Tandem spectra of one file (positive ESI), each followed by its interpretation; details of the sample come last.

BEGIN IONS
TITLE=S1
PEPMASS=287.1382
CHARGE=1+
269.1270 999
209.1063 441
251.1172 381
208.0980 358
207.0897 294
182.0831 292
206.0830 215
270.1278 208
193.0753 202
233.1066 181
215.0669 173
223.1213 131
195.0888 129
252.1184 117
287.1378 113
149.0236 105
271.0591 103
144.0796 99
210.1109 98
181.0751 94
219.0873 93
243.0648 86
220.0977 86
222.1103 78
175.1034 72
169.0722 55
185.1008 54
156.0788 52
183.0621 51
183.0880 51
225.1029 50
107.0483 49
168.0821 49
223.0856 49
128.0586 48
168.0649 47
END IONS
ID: C16H19N2O3+; most likely C16H18N2O3 as [M+H]+. No structure assigned. Likely class: Harmala alkaloids. Confidence 0.97. Observed at 177 s.
Possible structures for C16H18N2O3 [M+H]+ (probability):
  5-(9H-pyrido[3,4-b]indol-1-yl)pentane-1,2,5-triol, OCC(O)CCC(O)c1nccc2c1[nH]c1ccccc12 (in silico): 7%
  CC(C(O)CO)C(O)c1nccc2c1[nH]c1ccccc12 (in silico): 5%
  OCC(O)C(O)CCc1nccc2c1[nH]c1ccccc12 (in silico): 3%
  not listed: 85%
Peak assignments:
  m/z 107.0483 C7H7O+
  m/z 144.0796 C10H10N+
  m/z 149.0236 C8H5O3+
  m/z 168.0649 C8H10NO3+
  m/z 181.0751 C12H9N2+
  m/z 182.0831 C12H10N2+•
  m/z 193.0753 C13H9N2+ (loss of C3H10O3)
  m/z 195.0888 C10H13NO3+•
  m/z 206.0830 C14H10N2+•
  m/z 207.0897 C11H13NO3+•
  m/z 208.0980 C14H12N2+•
  m/z 209.1063 C14H13N2+ (loss of C2H6O3)
  m/z 223.0856 C14H11N2O+ (loss of C2H8O2)
  m/z 223.1213 C15H15N2+ (loss of CH2O2 + H2O)
  m/z 225.1029 C14H13N2O+ (loss of C2H6O2)
  m/z 233.1066 C16H13N2+ (loss of 3 H2O)
  m/z 251.1172 C16H15N2O+ (loss of 2 H2O)
  m/z 269.1270 C16H17N2O2+ (loss of H2O)
  m/z 287.1378 precursor

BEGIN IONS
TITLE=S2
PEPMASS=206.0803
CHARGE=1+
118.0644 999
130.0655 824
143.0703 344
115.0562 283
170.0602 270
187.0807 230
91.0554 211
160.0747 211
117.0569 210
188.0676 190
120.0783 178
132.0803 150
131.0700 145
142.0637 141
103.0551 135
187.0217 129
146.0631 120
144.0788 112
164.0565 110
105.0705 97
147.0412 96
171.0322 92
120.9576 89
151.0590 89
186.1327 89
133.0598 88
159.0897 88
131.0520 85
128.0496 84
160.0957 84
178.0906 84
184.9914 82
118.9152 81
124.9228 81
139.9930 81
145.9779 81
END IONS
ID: [M+H]+ of C11H11NO3. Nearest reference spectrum Indolelactic acid, c1[nH]c2ccccc2c1CC(O)C(=O)O; the fit is partial, so an isomer is as likely. (Organoheterocyclic compounds / Indoles and derivatives). Observed at 188 s.
Peak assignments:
  m/z 105.0705 C8H9+
  m/z 117.0569 C8H7N+•
  m/z 118.0644 C8H8N+ (loss of C3H4O3)
  m/z 128.0496 C9H6N+ (loss of C2H6O3)
  m/z 130.0655 C9H8N+ (loss of C2H4O3)
  m/z 132.0803 C9H10N+ (loss of C2H2O3)
  m/z 160.0747 C10H10NO+ (loss of CH2O2)
  m/z 170.0602 C11H8NO+ (loss of 2 H2O)

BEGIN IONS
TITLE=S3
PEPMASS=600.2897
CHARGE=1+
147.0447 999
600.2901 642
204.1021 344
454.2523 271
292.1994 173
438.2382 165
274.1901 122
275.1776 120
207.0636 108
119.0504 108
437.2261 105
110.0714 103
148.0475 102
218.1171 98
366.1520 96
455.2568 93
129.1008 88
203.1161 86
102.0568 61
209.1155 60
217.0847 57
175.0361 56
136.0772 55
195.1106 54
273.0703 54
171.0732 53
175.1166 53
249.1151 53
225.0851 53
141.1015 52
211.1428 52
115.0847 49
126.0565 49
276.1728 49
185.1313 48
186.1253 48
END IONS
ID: C31H42N3O9+; most likely C31H41N3O9 as [M+H]+. No structure assigned. Likely class: Organooxygen compounds. Confidence 0.94. Observed at 196 s.
Peak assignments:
  m/z 110.0714 C5H8N3+
  m/z 141.1015 C7H13N2O+
  m/z 147.0447 C9H7O2+
  m/z 185.1313 C14H17+
  m/z 204.1021 C12H14NO2+
  m/z 211.1428 C11H19N2O2+
  m/z 217.0847 C13H13O3+
  m/z 218.1171 C13H16NO2+
  m/z 225.0851 C10H13N2O4+
  m/z 274.1901 C16H24N3O+
  m/z 275.1776 C21H23+
  m/z 276.1728 C20H22N+
  m/z 437.2261 C22H33N2O7+
  m/z 438.2382 C25H32N3O4+
  m/z 454.2523 C22H36N3O7+
  m/z 600.2901 precursor

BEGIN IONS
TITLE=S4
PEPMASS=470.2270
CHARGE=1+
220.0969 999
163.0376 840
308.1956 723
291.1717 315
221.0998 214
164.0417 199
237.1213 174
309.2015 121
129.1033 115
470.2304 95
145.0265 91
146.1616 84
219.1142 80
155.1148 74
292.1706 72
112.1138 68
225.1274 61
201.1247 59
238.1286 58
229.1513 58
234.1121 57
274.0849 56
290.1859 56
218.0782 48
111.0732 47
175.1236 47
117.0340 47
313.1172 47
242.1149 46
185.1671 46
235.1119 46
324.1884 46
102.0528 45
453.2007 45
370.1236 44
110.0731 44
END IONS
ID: C25H31N3O6, [M+H]+: Di-caffeoyl-spermidine or an isomer (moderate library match). O=C(C=Cc1ccc(O)c(O)c1)NCCCCNCCCNC(=O)C=Cc1ccc(O)c(O)c1. Observed at 203 s.
Peak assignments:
  m/z 220.0969 C12H14NO3+
  m/z 234.1121 C13H16NO3+
  m/z 291.1717 C19H21N3+•
  m/z 308.1956 C16H26N3O3+
  m/z 470.2304 precursor

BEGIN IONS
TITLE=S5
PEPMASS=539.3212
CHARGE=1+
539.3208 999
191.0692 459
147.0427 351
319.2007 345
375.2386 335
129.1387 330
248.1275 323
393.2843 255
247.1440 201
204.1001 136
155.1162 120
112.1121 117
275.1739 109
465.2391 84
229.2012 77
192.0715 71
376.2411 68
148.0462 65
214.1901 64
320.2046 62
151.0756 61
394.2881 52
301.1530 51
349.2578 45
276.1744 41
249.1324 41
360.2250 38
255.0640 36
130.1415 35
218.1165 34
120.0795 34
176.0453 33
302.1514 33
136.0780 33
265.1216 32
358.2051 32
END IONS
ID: C30H43N4O5+; most likely C30H42N4O5 as [M+H]+. No structure assigned. Confidence 0.98. Observed at 204 s.
Possible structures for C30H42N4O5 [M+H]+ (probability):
  COc1ccc(C=CC(=O)N2CCCCNCCCNC(c3ccc(O)cc3)CC(=O)NCCC2)cc1OC (in silico): 13%
  not listed: 87%
Peak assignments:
  m/z 112.1121 C7H14N+
  m/z 120.0795 C8H10N+
  m/z 129.1387 C7H17N2+
  m/z 151.0756 C9H11O2+
  m/z 176.0453 C8H6N3O2+
  m/z 191.0692 C11H11O3+
  m/z 214.1901 C11H24N3O+
  m/z 218.1165 C13H16NO2+
  m/z 229.2012 C11H25N4O+
  m/z 247.1440 C14H19N2O2+
  m/z 248.1275 C14H18NO3+
  m/z 255.0640 C15H11O4+
  m/z 265.1216 C18H17O2+
  m/z 275.1739 C16H23N2O2+
  m/z 301.1530 C17H21N2O3+
  m/z 319.2007 C18H27N2O3+
  m/z 349.2578 C19H33N4O2+
  m/z 360.2250 C20H30N3O3+
  m/z 375.2386 C20H31N4O3+
  m/z 393.2843 C21H37N4O3+
  m/z 465.2391 C27H33N2O5+ (loss of C3H10N2)
  m/z 539.3208 precursor

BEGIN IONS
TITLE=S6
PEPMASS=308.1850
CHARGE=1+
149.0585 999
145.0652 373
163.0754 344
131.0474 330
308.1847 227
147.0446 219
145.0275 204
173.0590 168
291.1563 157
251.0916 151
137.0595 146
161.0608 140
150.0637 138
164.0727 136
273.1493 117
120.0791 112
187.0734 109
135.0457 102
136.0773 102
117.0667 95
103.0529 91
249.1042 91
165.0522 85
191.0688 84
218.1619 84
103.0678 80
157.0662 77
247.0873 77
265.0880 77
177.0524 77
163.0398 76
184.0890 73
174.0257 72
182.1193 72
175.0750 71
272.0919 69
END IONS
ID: Composition C17H26NO4+; not identified further. Confidence 0.93. Observed at 206 s.
Peak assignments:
  m/z 137.0595 C8H9O2+
  m/z 145.0275 C9H5O2+
  m/z 145.0652 C10H9O+
  m/z 147.0446 C9H7O2+
  m/z 149.0585 C9H9O2+
  m/z 163.0754 C10H11O2+
  m/z 175.0750 C11H11O2+
  m/z 191.0688 C11H11O3+
  m/z 273.1493 C17H21O3+ (loss of H2O + NH3)

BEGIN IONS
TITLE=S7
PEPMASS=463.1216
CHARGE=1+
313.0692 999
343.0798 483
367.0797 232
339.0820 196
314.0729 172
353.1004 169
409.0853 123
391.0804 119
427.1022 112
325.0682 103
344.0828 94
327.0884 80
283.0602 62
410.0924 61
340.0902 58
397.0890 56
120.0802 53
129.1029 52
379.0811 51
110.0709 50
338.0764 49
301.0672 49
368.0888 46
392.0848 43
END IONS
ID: Composition C22H23O11+; not identified further. Likely class: Flavonoids. Confidence 1.00. Observed at 212 s.
Peak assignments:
  m/z 283.0602 C16H11O5+
  m/z 313.0692 C17H13O6+
  m/z 325.0682 C18H13O6+
  m/z 343.0798 C18H15O7+
  m/z 353.1004 C20H17O6+
  m/z 367.0797 C20H15O7+ (loss of C2H8O4)
  m/z 379.0811 C21H15O7+ (loss of CH8O4)
  m/z 391.0804 C22H15O7+ (loss of H8O4)
  m/z 397.0890 C21H17O8+ (loss of CH6O3)
  m/z 427.1022 C22H19O9+ (loss of 2 H2O)

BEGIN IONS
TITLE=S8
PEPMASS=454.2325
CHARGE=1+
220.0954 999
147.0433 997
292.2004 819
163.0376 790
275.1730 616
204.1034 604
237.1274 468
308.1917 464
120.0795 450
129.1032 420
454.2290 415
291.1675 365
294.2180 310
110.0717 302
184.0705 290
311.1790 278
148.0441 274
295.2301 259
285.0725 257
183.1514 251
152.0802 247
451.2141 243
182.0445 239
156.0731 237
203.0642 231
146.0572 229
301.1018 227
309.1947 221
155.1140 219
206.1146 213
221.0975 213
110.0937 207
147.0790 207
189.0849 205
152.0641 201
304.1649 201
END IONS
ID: C25H32N3O5+; most likely C25H31N3O5 as [M+H]+. No structure assigned. Confidence 0.96. Observed at 212 s.
Peak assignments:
  m/z 110.0717 C5H8N3+
  m/z 120.0795 C8H10N+
  m/z 147.0433 C9H7O2+
  m/z 147.0790 C8H9N3+•
  m/z 182.0445 C8H8NO4+
  m/z 184.0705 C7H10N3O3+
  m/z 220.0954 C12H14NO3+
  m/z 237.1274 C17H17O+
  m/z 275.1730 C16H23N2O2+
  m/z 285.0725 C14H11N3O4+•
  m/z 292.2004 C16H26N3O2+
  m/z 295.2301 C21H29N+•
  m/z 304.1649 C16H22N3O3+
  m/z 311.1790 C24H23+
  m/z 454.2290 precursor

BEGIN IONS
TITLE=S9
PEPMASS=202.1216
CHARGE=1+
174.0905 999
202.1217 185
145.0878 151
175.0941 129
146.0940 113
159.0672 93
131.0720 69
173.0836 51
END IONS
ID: C13H16NO+; most likely C13H15NO as [M+H]+. No structure assigned. Likely class: Quinolines and derivatives. Confidence 0.92. Observed at 217 s.
Possible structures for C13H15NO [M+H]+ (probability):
  6-ethoxy-2,4-dimethylquinoline, CCOc1ccc2nc(C)cc(C)c2c1: 53%
  not listed: 47%
Peak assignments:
  m/z 145.0878 C10H11N+•
  m/z 174.0905 C11H12NO+ (loss of C2H4)
  m/z 202.1217 precursor

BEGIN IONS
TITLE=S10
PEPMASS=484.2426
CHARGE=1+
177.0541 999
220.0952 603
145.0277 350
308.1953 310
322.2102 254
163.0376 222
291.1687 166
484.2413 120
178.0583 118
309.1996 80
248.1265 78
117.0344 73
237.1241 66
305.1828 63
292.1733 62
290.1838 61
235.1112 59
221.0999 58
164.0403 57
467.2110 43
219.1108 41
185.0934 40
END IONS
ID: Tentative: Caffeoyl,feruloyl-spermidine (C26H33N3O6, [M+H]+), COc1cc(C=CC(=O)NCCCCNCCCNC(=O)C=Cc2ccc(O)c(O)c2)ccc1O, or a close isomer. (Phenylpropanoids and polyketides / Cinnamic acids and derivatives). Observed at 220 s.
Peak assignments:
  m/z 177.0541 C10H9O3+
  m/z 220.0952 C12H14NO3+
  m/z 248.1265 C14H18NO3+
  m/z 291.1687 C16H23N2O3+
  m/z 308.1953 C16H26N3O3+
  m/z 322.2102 C17H28N3O3+
  m/z 484.2413 precursor

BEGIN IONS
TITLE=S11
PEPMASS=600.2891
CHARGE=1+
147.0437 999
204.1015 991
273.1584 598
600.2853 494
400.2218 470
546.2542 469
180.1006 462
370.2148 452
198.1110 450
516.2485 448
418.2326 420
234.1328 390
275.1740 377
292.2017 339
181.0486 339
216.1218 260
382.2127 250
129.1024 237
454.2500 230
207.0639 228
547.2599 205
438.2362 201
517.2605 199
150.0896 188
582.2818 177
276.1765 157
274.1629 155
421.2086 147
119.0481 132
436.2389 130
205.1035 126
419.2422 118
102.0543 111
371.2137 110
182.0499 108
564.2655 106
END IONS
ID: C31H42N3O9+; most likely C31H41N3O9 as [M+H]+. No structure assigned. Confidence 0.92. Observed at 230 s.
Possible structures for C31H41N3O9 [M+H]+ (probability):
  O=C(C=Cc1ccc(O)cc1)NCCCN(CCCCNCC(=O)C(O)C(O)C(O)CO)C(=O)C=Cc1ccc(O)cc1 (in silico): 14%
  not listed: 86%
Peak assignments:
  m/z 102.0543 C4H8NO2+
  m/z 119.0481 C8H7O+
  m/z 129.1024 C6H13N2O+
  m/z 147.0437 C9H7O2+
  m/z 180.1006 C10H14NO2+
  m/z 181.0486 C9H9O4+
  m/z 198.1110 C10H16NO3+
  m/z 204.1015 C12H14NO2+
  m/z 207.0639 C11H11O4+
  m/z 216.1218 C10H18NO4+
  m/z 234.1328 C10H20NO5+
  m/z 273.1584 C16H21N2O2+
  m/z 275.1740 C16H23N2O2+
  m/z 292.2017 C16H26N3O2+
  m/z 370.2148 C26H28NO+
  m/z 382.2127 C22H28N3O3+
  m/z 400.2218 C22H30N3O4+
  m/z 418.2326 C22H32N3O5+
  m/z 419.2422 C24H35O6+
  m/z 436.2389 C29H30N3O+
  m/z 438.2362 C25H32N3O4+
  m/z 454.2500 C29H32N3O2+
  m/z 516.2485 C30H34N3O5+ (loss of CH8O4)
  m/z 546.2542 C28H38N2O9+•
  m/z 564.2655 C31H38N3O7+ (loss of 2 H2O)
  m/z 582.2818 C31H40N3O8+ (loss of H2O)
  m/z 600.2853 precursor

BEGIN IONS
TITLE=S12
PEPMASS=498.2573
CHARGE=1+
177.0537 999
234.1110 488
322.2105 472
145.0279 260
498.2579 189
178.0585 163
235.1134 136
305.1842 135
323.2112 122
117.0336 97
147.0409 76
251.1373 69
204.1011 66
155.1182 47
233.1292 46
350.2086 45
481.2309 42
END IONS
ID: C27H35N3O6, [M+H]+: Di-feruloyl-spermidine or an isomer (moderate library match). COc1cc(C=CC(=O)NCCCCNCCCNC(=O)C=Cc2ccc(O)c(OC)c2)ccc1O. Belongs to Benzenoids / Phenols. Observed at 241 s.
Peak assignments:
  m/z 145.0279 C9H5O2+
  m/z 177.0537 C10H9O3+
  m/z 234.1110 C13H16NO3+
  m/z 305.1842 C17H25N2O3+
  m/z 322.2105 C17H28N3O3+
  m/z 498.2579 precursor

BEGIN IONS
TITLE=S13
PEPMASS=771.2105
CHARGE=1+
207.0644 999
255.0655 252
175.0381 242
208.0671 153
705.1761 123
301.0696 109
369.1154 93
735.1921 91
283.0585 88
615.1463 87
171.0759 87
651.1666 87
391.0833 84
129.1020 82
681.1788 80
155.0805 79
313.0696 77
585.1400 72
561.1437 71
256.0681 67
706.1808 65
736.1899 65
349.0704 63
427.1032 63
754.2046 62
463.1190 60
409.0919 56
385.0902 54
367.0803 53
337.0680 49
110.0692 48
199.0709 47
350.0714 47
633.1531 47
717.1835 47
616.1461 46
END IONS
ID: Composition C37H39O18+; not identified further. Confidence 0.99. Observed at 246 s.
Peak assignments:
  m/z 175.0381 C10H7O3+
  m/z 207.0644 C11H11O4+
  m/z 255.0655 C15H11O4+
  m/z 283.0585 C16H11O5+
  m/z 301.0696 C16H13O6+
  m/z 313.0696 C17H13O6+
  m/z 337.0680 C19H13O6+
  m/z 349.0704 C20H13O6+
  m/z 367.0803 C20H15O7+
  m/z 369.1154 C17H21O9+
  m/z 385.0902 C20H17O8+
  m/z 409.0919 C22H17O8+
  m/z 427.1032 C22H19O9+
  m/z 561.1437 C23H29O16+
  m/z 585.1400 C25H29O16+
  m/z 651.1666 C33H31O14+
  m/z 681.1788 C34H33O15+ (loss of C3H6O3)
  m/z 705.1761 C36H33O15+ (loss of CH6O3)
  m/z 717.1835 C37H33O15+ (loss of 3 H2O)
  m/z 735.1921 C37H35O16+ (loss of 2 H2O)

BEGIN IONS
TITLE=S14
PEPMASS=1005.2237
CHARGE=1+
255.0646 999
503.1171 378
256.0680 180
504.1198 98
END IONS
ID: Composition C48H45O24+; not identified further. Confidence 0.95. Observed at 246 s.
Possible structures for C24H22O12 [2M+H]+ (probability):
  Malonyldaidzin, O=C(O)CC(=O)OCC1OC(Oc2ccc3c(=O)c(-c4ccc(O)cc4)coc3c2)C(O)C(O)C1O: 30%
  O=C(O)CC(=O)OCC1OC(Oc2cc(O)c3c(=O)cc(-c4ccccc4)oc3c2)C(O)C(O)C1O: 4%
  not listed: 66%
Peak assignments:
  m/z 255.0646 C15H11O4+
  m/z 503.1171 C24H23O12+

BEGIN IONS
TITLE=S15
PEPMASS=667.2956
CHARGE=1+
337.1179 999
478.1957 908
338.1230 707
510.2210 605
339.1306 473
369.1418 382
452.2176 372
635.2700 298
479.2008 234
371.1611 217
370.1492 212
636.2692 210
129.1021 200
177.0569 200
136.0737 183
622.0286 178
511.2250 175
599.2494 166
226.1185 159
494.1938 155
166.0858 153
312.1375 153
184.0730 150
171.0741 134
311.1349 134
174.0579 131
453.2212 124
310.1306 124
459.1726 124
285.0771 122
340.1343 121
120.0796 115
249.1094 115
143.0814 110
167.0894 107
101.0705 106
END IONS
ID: C34H43N4O10+; most likely C34H42N4O10 as [M+H]+. No structure assigned. Likely class: Tetrapyrroles and derivatives. Confidence 0.91. Observed at 253 s.
Possible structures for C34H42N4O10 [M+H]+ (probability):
  COC(=O)C1C(=O)c2c([nH]c(CC3NC(=O)C(C)=C3CCO)c2C)C1c1[nH]c(CC2NC(=O)C(C(O)CO)=C2C)c(C)c1CCC(=O)O (in silico): 16%
  not listed: 84%
Peak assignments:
  m/z 101.0705 C4H9N2O+
  m/z 120.0796 C8H10N+
  m/z 129.1021 C6H13N2O+
  m/z 136.0737 C6H8N4+•
  m/z 143.0814 C6H11N2O2+
  m/z 166.0858 C9H12NO2+
  m/z 177.0569 C13H7N+•
  m/z 226.1185 C10H16N3O3+
  m/z 249.1094 C12H15N3O3+•
  m/z 285.0771 C17H9N4O+
  m/z 310.1306 C18H18N2O3+•
  m/z 311.1349 C13H19N4O5+
  m/z 337.1179 C19H17N2O4+
  m/z 338.1230 C16H20NO7+
  m/z 370.1492 C17H24NO8+
  m/z 452.2176 C25H30N3O5+
  m/z 478.1957 C26H28N3O6+
  m/z 510.2210 C27H32N3O7+
  m/z 599.2494 C33H35N4O7+ (loss of CH8O3)
  m/z 635.2700 C33H39N4O9+ (loss of CH4O)

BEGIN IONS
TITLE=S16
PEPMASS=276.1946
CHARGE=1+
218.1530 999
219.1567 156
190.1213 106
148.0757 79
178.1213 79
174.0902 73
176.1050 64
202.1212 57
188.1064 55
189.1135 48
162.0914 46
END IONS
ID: C17H26NO2+; most likely C17H25NO2 as [M+H]+. No structure assigned. Confidence 0.93. Observed at 265 s.
Peak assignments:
  m/z 148.0757 C9H10NO+
  m/z 162.0914 C10H12NO+
  m/z 174.0902 C11H12NO+
  m/z 178.1213 C11H16NO+ (loss of C6H10O)
  m/z 188.1064 C12H14NO+ (loss of C5H12O)
  m/z 190.1213 C12H16NO+ (loss of C5H10O)
  m/z 202.1212 C13H16NO+ (loss of C4H10O)
  m/z 218.1530 C14H20NO+ (loss of C3H6O)

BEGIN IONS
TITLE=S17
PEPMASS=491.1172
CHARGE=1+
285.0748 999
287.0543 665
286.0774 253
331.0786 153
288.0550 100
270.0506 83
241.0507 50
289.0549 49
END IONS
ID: Composition C23H23O12+; not identified further. Confidence 0.94. Observed at 269 s.
Peak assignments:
  m/z 285.0748 C16H13O5+
  m/z 287.0543 C15H11O6+
  m/z 289.0549 C11H13O9+
  m/z 331.0786 C17H15O7+

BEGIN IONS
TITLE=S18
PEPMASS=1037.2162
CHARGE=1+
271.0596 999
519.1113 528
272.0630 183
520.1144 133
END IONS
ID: Composition C48H45O26+; not identified further. Confidence 0.96. Observed at 275 s.
Peak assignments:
  m/z 271.0596 C15H11O5+
  m/z 519.1113 C24H23O13+

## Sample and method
Species named by the depositors: Mus musculus
MS platform: maXis
Preparation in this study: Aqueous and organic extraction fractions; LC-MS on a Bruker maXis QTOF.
Extract: aqueous
Material: chow diet
Project: Mouse dataset
Repository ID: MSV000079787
